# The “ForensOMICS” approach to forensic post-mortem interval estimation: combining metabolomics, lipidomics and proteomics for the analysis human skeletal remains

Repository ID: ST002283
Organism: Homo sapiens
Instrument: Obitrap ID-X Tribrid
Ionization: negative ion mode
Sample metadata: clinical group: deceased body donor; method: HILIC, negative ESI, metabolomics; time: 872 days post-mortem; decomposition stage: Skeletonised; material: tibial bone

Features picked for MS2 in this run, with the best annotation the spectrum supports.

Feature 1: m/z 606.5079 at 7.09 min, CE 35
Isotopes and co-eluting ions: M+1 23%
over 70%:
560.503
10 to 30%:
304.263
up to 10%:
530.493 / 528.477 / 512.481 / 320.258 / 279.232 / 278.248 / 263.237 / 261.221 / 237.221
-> Ion formula C37H68NO5-; adduct and structure open. Class: Sphingolipids.

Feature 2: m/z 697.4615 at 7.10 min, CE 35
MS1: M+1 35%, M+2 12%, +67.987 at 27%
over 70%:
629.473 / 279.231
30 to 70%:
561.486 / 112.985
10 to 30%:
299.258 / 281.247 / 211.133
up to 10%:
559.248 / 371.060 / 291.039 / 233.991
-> Unassigned.

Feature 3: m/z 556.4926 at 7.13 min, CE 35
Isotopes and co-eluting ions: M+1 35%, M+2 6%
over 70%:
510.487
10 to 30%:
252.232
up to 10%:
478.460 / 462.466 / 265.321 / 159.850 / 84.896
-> Fragment formulas: 510.487 C32H64NO3-, 478.460 C31H60NO2-, 462.466 C31H60NO-, 252.232 C16H30NO-. Ion formula C33H66NO5-; adduct and structure open. Class: Sphingolipids.

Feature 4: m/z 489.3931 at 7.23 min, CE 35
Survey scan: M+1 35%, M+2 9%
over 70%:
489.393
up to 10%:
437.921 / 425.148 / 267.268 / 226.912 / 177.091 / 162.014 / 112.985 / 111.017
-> Peaks explained: 267.268 C18H35O-, 177.091 C11H13O2-. Ion formula C31H53O4-; adduct and structure open.

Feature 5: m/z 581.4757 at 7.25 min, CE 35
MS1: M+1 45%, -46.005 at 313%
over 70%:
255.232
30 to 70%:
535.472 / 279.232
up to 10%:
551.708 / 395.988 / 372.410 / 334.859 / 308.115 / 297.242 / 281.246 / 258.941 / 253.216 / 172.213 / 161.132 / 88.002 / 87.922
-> Peaks explained: 535.472 C34H63O4-, 297.242 C18H33O3-, 281.246 C18H33O2-, 279.232 C18H31O2-, 255.232 C16H31O2-, 253.216 C16H29O2-. Ion formula C35H65O6-; adduct and structure open. Class: Fatty Acyls.

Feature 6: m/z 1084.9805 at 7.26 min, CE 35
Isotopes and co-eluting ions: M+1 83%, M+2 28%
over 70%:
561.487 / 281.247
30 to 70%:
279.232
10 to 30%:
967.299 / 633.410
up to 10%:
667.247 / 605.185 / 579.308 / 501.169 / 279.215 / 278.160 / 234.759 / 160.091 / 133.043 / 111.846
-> No annotation.

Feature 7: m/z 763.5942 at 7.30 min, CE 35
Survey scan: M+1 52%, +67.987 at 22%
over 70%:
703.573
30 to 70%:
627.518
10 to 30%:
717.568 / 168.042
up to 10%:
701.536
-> Assigned ions: 703.573 C39H80N2O6P-, 168.042 C4H11NO4P-. SM 35:0;O2, C40H83N2O6P, [M+HCOO]-; sphingomyelin by its class-specific fragments. Sum composition; the individual chains are not resolved.

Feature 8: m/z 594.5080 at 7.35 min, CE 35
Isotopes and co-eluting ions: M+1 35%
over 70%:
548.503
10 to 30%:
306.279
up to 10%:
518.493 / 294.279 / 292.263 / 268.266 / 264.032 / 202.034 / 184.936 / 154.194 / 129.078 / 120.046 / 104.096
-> Assigned ions: 548.503 C35H66NO3-, 518.493 C34H64NO2-, 306.279 C20H36NO-, 294.279 C19H36NO-, 292.263 C19H34NO-, 120.046 C7H6NO-. Ion formula C36H68NO5-; adduct and structure open.

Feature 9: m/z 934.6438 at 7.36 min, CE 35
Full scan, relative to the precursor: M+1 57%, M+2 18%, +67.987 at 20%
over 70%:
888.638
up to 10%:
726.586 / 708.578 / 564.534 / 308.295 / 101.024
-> Peaks explained: 888.638 C48H90NO13-, 726.586 C42H80NO8-, 564.534 C36H70NO3-. Ion formula C49H92NO15-; adduct and structure open.

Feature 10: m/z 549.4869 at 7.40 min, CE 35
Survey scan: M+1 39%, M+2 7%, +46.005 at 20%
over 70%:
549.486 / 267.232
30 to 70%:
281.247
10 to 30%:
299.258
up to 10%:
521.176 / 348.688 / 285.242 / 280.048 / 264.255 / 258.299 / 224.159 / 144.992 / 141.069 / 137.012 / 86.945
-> Ion formula C35H65O4-; adduct and structure open. Class: Fatty Acyls.

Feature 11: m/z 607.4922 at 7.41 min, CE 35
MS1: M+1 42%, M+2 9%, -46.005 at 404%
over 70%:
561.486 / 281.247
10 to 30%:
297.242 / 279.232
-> Fragment formulas: 561.486 C36H65O4-, 281.247 C18H33O2-, 279.232 C18H31O2-. Ion formula C37H67O6-; adduct and structure open. Class: Fatty Acyls.

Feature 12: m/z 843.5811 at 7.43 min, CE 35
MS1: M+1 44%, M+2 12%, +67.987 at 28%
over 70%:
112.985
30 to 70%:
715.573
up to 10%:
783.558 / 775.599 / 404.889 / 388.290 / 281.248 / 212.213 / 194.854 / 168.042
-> Ion formula C43H85N2NaO10P-; adduct and structure open. This ion alone may not settle the call.

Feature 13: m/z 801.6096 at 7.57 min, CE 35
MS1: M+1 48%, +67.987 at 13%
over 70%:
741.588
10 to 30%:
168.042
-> Fragment formulas: 741.588 C42H82N2O6P-, 168.042 C4H11NO4P-. Ion C44H86N2O8P-, likely [M+HCOO]- of C43H85N2O6P; structure open. Class: Sphingolipids.

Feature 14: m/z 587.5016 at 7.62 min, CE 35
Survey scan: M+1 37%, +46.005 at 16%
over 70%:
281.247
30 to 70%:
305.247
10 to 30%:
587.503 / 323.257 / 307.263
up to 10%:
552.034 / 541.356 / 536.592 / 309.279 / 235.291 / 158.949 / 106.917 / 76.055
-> Peaks explained: 307.263 C20H35O2-, 305.247 C20H33O2-, 281.247 C18H33O2-. Ion formula C38H67O4-; adduct and structure open.

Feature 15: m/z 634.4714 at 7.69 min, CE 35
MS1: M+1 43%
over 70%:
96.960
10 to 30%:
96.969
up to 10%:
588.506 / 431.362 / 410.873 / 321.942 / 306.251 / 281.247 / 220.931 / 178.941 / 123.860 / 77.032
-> No annotation.

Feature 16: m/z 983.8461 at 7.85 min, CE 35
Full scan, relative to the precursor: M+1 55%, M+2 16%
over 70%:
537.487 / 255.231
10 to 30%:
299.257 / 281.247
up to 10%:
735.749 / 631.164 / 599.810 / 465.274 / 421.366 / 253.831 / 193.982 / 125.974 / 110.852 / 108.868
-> Unknown.

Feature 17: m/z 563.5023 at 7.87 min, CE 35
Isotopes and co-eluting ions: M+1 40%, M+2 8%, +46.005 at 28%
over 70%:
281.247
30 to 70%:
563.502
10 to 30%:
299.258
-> Main product ions: 299.258 C18H35O3-, 281.247 C18H33O2-. Ion formula C36H67O4-; adduct and structure open. Class: Fatty Acyls.

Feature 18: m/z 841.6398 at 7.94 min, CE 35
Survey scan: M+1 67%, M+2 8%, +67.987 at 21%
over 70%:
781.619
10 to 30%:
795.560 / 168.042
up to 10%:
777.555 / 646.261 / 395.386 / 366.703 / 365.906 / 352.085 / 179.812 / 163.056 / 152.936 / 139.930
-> Assigned ions: 781.619 C45H86N2O6P-, 168.042 C4H11NO4P-. Ion formula C47H90N2O8P-; adduct and structure open.

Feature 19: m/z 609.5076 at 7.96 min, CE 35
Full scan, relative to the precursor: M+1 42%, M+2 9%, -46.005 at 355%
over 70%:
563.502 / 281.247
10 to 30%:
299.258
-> Fragments: 563.502 C36H67O4-, 281.247 C18H33O2-. Ion formula C37H69O6-; adduct and structure open. Class: Fatty Acyls.

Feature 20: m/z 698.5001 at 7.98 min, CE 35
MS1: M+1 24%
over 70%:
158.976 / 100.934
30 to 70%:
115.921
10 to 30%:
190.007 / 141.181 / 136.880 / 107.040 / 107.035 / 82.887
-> Unknown.

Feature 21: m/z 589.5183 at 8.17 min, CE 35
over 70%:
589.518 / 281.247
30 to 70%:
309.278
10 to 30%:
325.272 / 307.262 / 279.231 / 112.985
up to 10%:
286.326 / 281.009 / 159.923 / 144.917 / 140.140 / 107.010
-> Main product ions: 309.278 C20H37O2-, 281.247 C18H33O2-. Ion formula C38H69O4-; adduct and structure open.

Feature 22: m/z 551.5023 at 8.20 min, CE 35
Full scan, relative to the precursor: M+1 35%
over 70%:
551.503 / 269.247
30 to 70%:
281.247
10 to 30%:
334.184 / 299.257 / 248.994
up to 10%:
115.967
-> Assigned ions: 299.257 C18H35O3-, 281.247 C18H33O2-, 269.247 C17H33O2-. Ion formula C35H67O4-; adduct and structure open. Class: Fatty Acyls.

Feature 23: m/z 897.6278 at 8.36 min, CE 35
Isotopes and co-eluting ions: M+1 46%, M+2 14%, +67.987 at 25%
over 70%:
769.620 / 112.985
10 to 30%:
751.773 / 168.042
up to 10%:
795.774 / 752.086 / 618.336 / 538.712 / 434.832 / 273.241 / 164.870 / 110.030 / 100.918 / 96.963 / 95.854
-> Ion formula C47H91N2NaO10P-; adduct and structure open. This ion alone may not settle the call.

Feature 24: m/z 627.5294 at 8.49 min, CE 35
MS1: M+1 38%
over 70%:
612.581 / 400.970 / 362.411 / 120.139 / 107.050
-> No annotation.

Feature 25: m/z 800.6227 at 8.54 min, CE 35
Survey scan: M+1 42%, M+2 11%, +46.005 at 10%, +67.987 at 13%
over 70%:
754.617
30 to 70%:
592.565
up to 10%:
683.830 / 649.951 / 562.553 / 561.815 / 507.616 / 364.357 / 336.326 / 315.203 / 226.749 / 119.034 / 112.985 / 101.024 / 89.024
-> Fragment formulas: 754.617 C44H84NO8-, 592.565 C38H74NO3-, 336.326 C22H42NO-. Ion formula C45H86NO10-; adduct and structure open. Class: Sphingolipids.
